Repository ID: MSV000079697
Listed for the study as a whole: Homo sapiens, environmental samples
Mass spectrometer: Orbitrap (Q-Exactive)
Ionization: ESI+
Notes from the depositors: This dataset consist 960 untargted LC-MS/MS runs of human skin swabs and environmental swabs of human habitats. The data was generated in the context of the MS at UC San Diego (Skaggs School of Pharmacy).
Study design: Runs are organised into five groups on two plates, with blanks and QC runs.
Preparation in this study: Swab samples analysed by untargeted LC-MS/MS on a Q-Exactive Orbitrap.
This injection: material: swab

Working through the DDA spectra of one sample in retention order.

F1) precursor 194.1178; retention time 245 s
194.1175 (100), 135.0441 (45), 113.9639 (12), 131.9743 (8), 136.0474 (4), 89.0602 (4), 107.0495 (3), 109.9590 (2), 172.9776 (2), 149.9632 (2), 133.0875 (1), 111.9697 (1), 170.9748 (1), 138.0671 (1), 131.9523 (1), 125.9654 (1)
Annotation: Ion formula C11H16NO2+; adduct and structure open. (p = 0.99).
Fragment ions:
  107.0495 = C7H7O+ (loss of C4H9NO)
  135.0441 = C8H7O2+ (loss of C3H9N)
  194.1175 = C11H16NO2+ precursor

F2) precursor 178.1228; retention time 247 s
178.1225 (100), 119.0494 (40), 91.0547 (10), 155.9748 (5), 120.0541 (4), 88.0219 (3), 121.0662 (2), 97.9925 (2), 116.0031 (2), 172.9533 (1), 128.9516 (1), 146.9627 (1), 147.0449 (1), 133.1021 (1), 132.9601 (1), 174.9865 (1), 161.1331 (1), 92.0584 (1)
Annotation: Ion formula C11H16NO+; adduct and structure open. (p = 1.00).
Fragment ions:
  91.0547 = C7H7+ (loss of C4H9NO)
  119.0494 = C8H7O+ (loss of C3H9N)
  121.0662 = C8H9O+ (loss of C3H7N)
  178.1225 = C11H16NO+ precursor

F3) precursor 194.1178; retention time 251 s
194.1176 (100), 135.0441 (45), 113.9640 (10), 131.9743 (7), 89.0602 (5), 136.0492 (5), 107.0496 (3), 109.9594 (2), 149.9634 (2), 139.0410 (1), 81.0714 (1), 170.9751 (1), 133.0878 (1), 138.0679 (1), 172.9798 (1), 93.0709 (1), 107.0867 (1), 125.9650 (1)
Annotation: Ion formula C11H16NO2+; adduct and structure open. (p = 0.99).
Fragment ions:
  107.0496 = C7H7O+ (loss of C4H9NO)
  135.0441 = C8H7O2+ (loss of C3H9N)
  194.1176 = C11H16NO2+ precursor

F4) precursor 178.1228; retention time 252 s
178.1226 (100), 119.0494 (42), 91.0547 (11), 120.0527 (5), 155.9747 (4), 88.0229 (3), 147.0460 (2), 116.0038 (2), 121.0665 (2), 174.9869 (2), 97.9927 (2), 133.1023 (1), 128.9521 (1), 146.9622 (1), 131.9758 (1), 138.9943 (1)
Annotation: Ion formula C11H16NO+; adduct and structure open. (p = 1.00).
Fragment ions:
  91.0547 = C7H7+ (loss of C4H9NO)
  119.0494 = C8H7O+ (loss of C3H9N)
  178.1226 = C11H16NO+ precursor

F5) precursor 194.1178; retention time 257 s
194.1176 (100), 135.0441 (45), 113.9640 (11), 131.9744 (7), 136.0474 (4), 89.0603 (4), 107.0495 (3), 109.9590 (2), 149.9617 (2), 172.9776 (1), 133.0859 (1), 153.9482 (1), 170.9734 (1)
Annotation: Ion formula C11H16NO2+; adduct and structure open. (p = 0.99).
Fragment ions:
  107.0495 = C7H7O+ (loss of C4H9NO)
  135.0441 = C8H7O2+ (loss of C3H9N)
  194.1176 = C11H16NO2+ precursor

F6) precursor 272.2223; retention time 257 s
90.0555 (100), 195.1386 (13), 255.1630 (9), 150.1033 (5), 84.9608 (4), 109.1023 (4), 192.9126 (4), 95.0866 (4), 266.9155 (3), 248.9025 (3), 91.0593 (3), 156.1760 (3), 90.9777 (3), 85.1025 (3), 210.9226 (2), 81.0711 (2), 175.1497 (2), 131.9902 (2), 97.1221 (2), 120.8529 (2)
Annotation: C15H30NO3+; most likely C15H29NO3 as [M+H]+. No structure assigned. Likely class: Carboxylic acids and derivatives. (p = 0.97).
Fragment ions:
  90.0555 = C3H8NO2+
  195.1386 = C12H19O2+ (loss of C3H11NO)

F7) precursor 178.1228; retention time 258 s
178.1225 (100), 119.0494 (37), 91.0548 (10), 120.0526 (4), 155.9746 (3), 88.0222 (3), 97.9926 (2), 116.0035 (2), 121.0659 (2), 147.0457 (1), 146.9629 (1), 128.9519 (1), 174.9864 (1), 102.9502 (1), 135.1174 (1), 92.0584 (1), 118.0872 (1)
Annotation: Ion formula C11H16NO+; adduct and structure open. (p = 1.00).
Fragment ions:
  91.0548 = C7H7+ (loss of C4H9NO)
  119.0494 = C8H7O+ (loss of C3H9N)
  121.0659 = C8H9O+ (loss of C3H7N)
  178.1225 = C11H16NO+ precursor

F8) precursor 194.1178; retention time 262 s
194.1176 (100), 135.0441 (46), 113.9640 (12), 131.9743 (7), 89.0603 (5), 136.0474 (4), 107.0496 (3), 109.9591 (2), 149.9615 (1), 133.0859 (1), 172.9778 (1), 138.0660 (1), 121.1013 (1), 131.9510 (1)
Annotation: Ion formula C11H16NO2+; adduct and structure open. (p = 0.99).
Fragment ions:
  107.0496 = C7H7O+ (loss of C4H9NO)
  135.0441 = C8H7O2+ (loss of C3H9N)
  194.1176 = C11H16NO2+ precursor
